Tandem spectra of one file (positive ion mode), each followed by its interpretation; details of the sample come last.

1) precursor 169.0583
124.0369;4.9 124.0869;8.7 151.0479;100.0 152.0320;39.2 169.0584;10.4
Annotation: [M+Na]+ of C5H10N2O3: Glutamine, NC(=O)CCC(N)C(=O)O. It comes off at 16 s.
Candidates for C5H10N2O3 [M+Na]+, with the chance of each: Glutamine, NC(=O)CCC(N)C(=O)O: 0.93; not listed: 0.07
Peaks: 124.0369: C4H7NNaO2+ loss of CH3NO; 151.0479: C5H8N2NaO2+ loss of H2O; 152.0320: C5H7NNaO3+ loss of NH3; 169.0584: precursor

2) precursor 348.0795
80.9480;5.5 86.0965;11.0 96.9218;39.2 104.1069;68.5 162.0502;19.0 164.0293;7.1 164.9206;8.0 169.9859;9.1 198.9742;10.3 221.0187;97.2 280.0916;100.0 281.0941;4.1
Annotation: Ion C16H15FN3O3S+; neutral C16H14FN3O3S, RDBE 11; structure open. It comes off at 17 s.
Peaks: 162.0502: C5H9FN3S+; 164.0293: C4H7FN3OS+; 221.0187: C10H6FN2OS+

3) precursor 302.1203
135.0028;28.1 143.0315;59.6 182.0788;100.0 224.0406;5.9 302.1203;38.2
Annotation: [M+Na]+ of C11H21NO7; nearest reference CC(C)C(NC(C=O)C(O)C(O)C(O)CO)C(=O)O, or a close isomer. It comes off at 20 s.
Peaks: 143.0315: C4H8NaO4+; 182.0788: C7H13NNaO3+; 302.1203: precursor

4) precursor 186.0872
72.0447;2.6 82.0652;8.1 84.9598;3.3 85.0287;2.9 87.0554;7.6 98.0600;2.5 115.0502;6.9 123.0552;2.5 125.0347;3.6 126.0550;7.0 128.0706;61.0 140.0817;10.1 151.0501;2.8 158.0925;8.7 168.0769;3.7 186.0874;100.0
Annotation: Composition C7H12N3O3+; not identified further. It comes off at 21 s.
Peaks: 72.0447: C3H6NO+; 82.0652: C5H8N+; 85.0287: C4H5O2+; 87.0554: C3H7N2O+ loss of C4H5NO2; 98.0600: C5H8NO+ loss of C2H4N2O2; 115.0502: C4H7N2O2+ loss of C3H5NO; 123.0552: C6H7N2O+ loss of CH5NO2; 125.0347: C5H5N2O2+ loss of C2H7NO; 126.0550: C6H8NO2+ loss of CH4N2O; 128.0706: C6H10NO2+ loss of CH2N2O; 140.0817: C6H10N3O+ loss of CH2O2; 151.0501: C7H7N2O2+ loss of H2O + NH3; 158.0925: C6H12N3O2+ loss of CO; 168.0769: C7H10N3O2+ loss of H2O; 186.0874: precursor

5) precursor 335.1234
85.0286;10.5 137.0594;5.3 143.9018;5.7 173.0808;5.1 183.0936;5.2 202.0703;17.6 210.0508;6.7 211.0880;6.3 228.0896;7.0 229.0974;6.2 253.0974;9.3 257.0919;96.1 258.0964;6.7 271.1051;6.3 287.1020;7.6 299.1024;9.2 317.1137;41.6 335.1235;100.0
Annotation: C16H19N2O6+; most likely C16H18N2O6 as [M+H]+. No structure assigned. It comes off at 34 s.
Peaks: 85.0286: C4H5O2+; 137.0594: C8H9O2+; 173.0808: C8H13O4+; 202.0703: C8H12NO5+; 229.0974: C13H13N2O2+; 253.0974: C15H13N2O2+ loss of CH6O4; 257.0919: C14H13N2O3+ loss of C2H6O3; 287.1020: C15H15N2O4+ loss of CH4O2; 299.1024: C16H15N2O4+ loss of 2 H2O; 317.1137: C16H17N2O5+ loss of H2O; 335.1235: precursor

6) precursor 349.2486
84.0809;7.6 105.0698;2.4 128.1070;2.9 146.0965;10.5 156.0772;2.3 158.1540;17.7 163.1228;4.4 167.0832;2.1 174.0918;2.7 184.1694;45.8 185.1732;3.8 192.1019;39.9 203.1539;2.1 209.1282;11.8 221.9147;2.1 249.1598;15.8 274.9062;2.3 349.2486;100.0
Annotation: C20H33N2O3+; most likely C20H32N2O3 as [M+H]+. No structure assigned. It comes off at 35 s.
Candidates for C20H32N2O3 [M+H]+, with the chance of each: CC1(C)CC(O)CC(C)(C)N1CCNC(Cc1ccccc1)C(=O)O (in silico): 0.22; not listed: 0.78
Peaks: 84.0809: C5H10N+; 105.0698: C8H9+; 128.1070: C7H14NO+; 146.0965: C10H12N+; 158.1540: C9H20NO+; 163.1228: C10H15N2+; 174.0918: C11H12NO+; 184.1694: C11H22NO+; 192.1019: C11H14NO2+; 203.1539: C13H19N2+; 209.1282: C11H17N2O2+; 249.1598: C14H21N2O2+; 349.2486: precursor

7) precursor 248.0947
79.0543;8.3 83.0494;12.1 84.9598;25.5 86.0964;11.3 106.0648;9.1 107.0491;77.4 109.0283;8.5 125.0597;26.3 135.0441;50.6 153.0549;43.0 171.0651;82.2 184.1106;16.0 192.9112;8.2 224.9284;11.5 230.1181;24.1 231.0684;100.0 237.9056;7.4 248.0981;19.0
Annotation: Ion formula probably C10H18NO4S+. It comes off at 40 s.
Peaks: 79.0543: C6H7+; 83.0494: C5H7O+; 86.0964: C5H12N+; 106.0648: C7H8N+; 107.0491: C7H7O+; 109.0283: C6H5O2+; 125.0597: C7H9O2+; 135.0441: C8H7O2+; 153.0549: C8H9O3+ loss of C2H9NOS; 171.0651: C8H11O4+ loss of C2H7NS; 231.0684: C10H15O4S+ loss of NH3

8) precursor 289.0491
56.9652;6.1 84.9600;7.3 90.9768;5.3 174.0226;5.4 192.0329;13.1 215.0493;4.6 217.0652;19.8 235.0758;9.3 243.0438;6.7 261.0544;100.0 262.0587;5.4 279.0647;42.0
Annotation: No annotation. It comes off at 50 s.

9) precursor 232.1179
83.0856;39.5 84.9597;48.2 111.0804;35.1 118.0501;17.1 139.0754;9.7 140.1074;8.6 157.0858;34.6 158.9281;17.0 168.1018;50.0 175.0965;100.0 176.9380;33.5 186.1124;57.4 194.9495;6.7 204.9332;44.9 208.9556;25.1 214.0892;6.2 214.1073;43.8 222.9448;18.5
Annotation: C10H17NO5, [M+H]+: Suberyl glycine or an isomer (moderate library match). O=C(O)CCCCCCC(O)=NCC(=O)O. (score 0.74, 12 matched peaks). It comes off at 121 s.
Peaks: 83.0856: C6H11+; 111.0804: C7H11O+; 139.0754: C8H11O2+ loss of C2H7NO3; 140.1074: C8H14NO+ loss of C2H4O4; 157.0858: C8H13O3+ loss of C2H5NO2; 168.1018: C9H14NO2+ loss of CH2O2 + H2O; 175.0965: C8H15O4+ loss of C2H3NO; 186.1124: C9H16NO3+ loss of CH2O2; 214.1073: C10H16NO4+ loss of H2O

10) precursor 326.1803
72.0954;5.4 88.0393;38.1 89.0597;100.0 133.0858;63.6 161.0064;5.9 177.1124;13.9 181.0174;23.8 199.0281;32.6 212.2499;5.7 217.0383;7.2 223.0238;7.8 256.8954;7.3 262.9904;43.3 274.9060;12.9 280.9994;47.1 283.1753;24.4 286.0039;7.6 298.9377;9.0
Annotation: Composition C13H28NO8+; not identified further. This ion alone may not settle the call. It comes off at 131 s.
Peaks: 88.0393: C3H6NO2+; 89.0597: C4H9O2+; 133.0858: C6H13O3+; 177.1124: C8H17O4+; 283.1753: C12H27O7+ loss of HNCO

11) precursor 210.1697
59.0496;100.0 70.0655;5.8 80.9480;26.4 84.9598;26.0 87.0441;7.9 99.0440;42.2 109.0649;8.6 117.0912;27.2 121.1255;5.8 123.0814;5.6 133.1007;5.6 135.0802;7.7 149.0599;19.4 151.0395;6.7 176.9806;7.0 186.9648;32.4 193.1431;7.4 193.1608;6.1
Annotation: C9H24NO4+; most likely C9H20O4 as [M+NH4]+. No structure assigned. It comes off at 131 s.
Candidates for C9H20O4 [M+NH4]+, with the chance of each: 2-[2-(2-hydroxypropoxy)propoxy]propan-1-ol, CC(O)COC(C)COC(C)CO: 0.20; not listed: 0.80
Peaks: 59.0496: C3H7O+; 87.0441: C4H7O2+; 99.0440: C5H7O2+; 109.0649: C7H9O+; 117.0912: C6H13O2+ loss of C3H11NO2; 193.1431: C9H21O4+ loss of NH3

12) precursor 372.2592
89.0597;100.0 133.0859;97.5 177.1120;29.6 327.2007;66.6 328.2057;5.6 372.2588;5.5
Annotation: C16H38NO8+; most likely C16H34O8 as [M+NH4]+. No structure assigned. Class: Organooxygen compounds. It comes off at 136 s.
Candidates for C16H34O8 [M+NH4]+, with the chance of each: CCOCCOCCOCCOCCOCCOCCOCCO: 0.20; not listed: 0.80
Peaks: 89.0597: C4H9O2+; 133.0859: C6H13O3+; 177.1120: C8H17O4+; 327.2007: C14H31O8+ loss of C2H7N; 372.2588: precursor

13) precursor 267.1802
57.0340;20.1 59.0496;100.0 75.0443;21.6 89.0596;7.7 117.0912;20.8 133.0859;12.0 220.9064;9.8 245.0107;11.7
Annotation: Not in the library, but it fragments like PPG (5) (CC(O)COC(C)COC(C)COC(C)COC(C)CO) offset by -42.0470 = -C3H6. Formula C12H26O6, [M+H]+. The scaffold is a hypothesis. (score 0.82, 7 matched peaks). It comes off at 147 s.
Peaks: 57.0340: C3H5O+; 59.0496: C3H7O+; 75.0443: C3H7O2+; 117.0912: C6H13O2+; 133.0859: C6H13O3+

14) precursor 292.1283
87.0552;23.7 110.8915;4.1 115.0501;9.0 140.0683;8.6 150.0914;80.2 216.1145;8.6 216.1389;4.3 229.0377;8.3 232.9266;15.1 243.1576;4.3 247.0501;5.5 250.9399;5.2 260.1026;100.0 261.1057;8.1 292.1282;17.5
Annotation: Composition C14H18N3O4+; not identified further. This ion alone may not settle the call. It comes off at 147 s.
Peaks: 87.0552: C3H7N2O+; 115.0501: C4H7N2O2+; 150.0914: C9H12NO+; 260.1026: C13H14N3O3+ loss of CH4O; 292.1282: precursor

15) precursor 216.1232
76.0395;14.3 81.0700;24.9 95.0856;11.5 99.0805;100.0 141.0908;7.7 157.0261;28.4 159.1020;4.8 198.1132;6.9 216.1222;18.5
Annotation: C10H18NO4+; most likely C10H17NO4 as [M+H]+. No structure assigned. It comes off at 148 s.
Candidates for C10H17NO4 [M+H]+, with the chance of each: CC1CCCC(CC(=O)NCC(=O)O)O1 (in silico): 0.15; not listed: 0.85
Peaks: 76.0395: C2H6NO2+; 81.0700: C6H9+; 95.0856: C7H11+; 99.0805: C6H11O+; 141.0908: C8H13O2+ loss of C2H5NO2; 159.1020: C8H15O3+ loss of C2H3NO; 198.1132: C10H16NO3+ loss of H2O; 216.1222: precursor

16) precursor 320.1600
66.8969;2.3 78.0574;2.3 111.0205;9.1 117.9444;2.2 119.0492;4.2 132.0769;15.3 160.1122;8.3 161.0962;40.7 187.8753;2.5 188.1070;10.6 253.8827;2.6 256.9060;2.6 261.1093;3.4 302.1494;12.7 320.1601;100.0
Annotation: C16H22N3O4+ fits the precursor and fragments; [M+H]+ of C16H21N3O4. Structure not assigned. It comes off at 153 s.
Peaks: 119.0492: C8H7O+; 132.0769: C4H10N3O2+; 160.1122: C11H14N+; 161.0962: C11H13O+; 188.1070: C12H14NO+; 302.1494: C16H20N3O3+ loss of H2O; 320.1601: precursor

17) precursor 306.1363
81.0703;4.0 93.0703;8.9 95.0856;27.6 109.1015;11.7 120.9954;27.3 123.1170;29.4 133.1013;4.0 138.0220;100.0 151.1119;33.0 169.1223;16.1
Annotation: Composition C13H24NO5S+; not identified further. It comes off at 155 s.
Peaks: 81.0703: C6H9+; 93.0703: C7H9+; 95.0856: C7H11+; 109.1015: C8H13+; 120.9954: C3H5O3S+; 123.1170: C9H15+; 133.1013: C10H13+; 138.0220: C3H8NO3S+; 151.1119: C10H15O+; 169.1223: C10H17O2+

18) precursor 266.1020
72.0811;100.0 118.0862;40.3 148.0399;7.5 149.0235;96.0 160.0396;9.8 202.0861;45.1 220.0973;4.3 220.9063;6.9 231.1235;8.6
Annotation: C13H16NO5+; most likely C13H15NO5 as [M+H]+. No structure assigned. It comes off at 162 s.
Candidates for C13H15NO5 [M+H]+, with the chance of each: 2-(1-carboxybutylcarbamoyl)benzoic acid, CCCC(NC(=O)c1ccccc1C(=O)O)C(=O)O: 0.18; 2-[(1-carboxy-2-methylpropyl)carbamoyl]benzoic acid, CC(C)C(NC(=O)c1ccccc1C(=O)O)C(=O)O: 0.10; not listed: 0.72
Peaks: 72.0811: C4H10N+; 118.0862: C5H12NO2+; 148.0399: C8H6NO2+; 149.0235: C8H5O3+; 160.0396: C9H6NO2+; 202.0861: C12H12NO2+ loss of CH2O2 + H2O; 220.0973: C12H14NO3+ loss of CH2O2

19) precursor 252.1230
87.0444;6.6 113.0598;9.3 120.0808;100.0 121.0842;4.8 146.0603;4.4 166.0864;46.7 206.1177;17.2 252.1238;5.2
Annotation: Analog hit: 3-hydroxypentanoyl phenylalanine | CCC(O)CC(=O)NC(Cc1ccccc1)C(=O)O | [M+H]+ | delta -14.0157 | -CH2. Ion C13H18NO4+, neutral C13H17NO4. Probably one CH2 fewer (demethylated form or lower homolog); the site is not known. The formula is firmer than the structure. It comes off at 164 s.
Peaks: 87.0444: C4H7O2+; 120.0808: C8H10N+; 146.0603: C9H8NO+; 166.0864: C9H12NO2+ loss of C4H6O2; 206.1177: C12H16NO2+ loss of CH2O2; 252.1238: precursor

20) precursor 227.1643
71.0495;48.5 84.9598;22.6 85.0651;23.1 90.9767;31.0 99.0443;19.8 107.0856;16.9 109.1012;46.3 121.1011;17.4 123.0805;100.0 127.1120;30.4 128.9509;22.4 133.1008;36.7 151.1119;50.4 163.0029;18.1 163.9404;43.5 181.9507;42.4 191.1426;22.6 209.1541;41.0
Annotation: Composition C13H23O3+; not identified further. It comes off at 164 s.
Peaks: 71.0495: C4H7O+; 85.0651: C5H9O+; 99.0443: C5H7O2+; 107.0856: C8H11+; 109.1012: C8H13+; 121.1011: C9H13+; 123.0805: C8H11O+; 127.1120: C8H15O+; 133.1008: C10H13+ loss of C3H10O3; 151.1119: C10H15O+ loss of C3H8O2; 191.1426: C13H19O+ loss of 2 H2O; 209.1541: C13H21O2+ loss of H2O
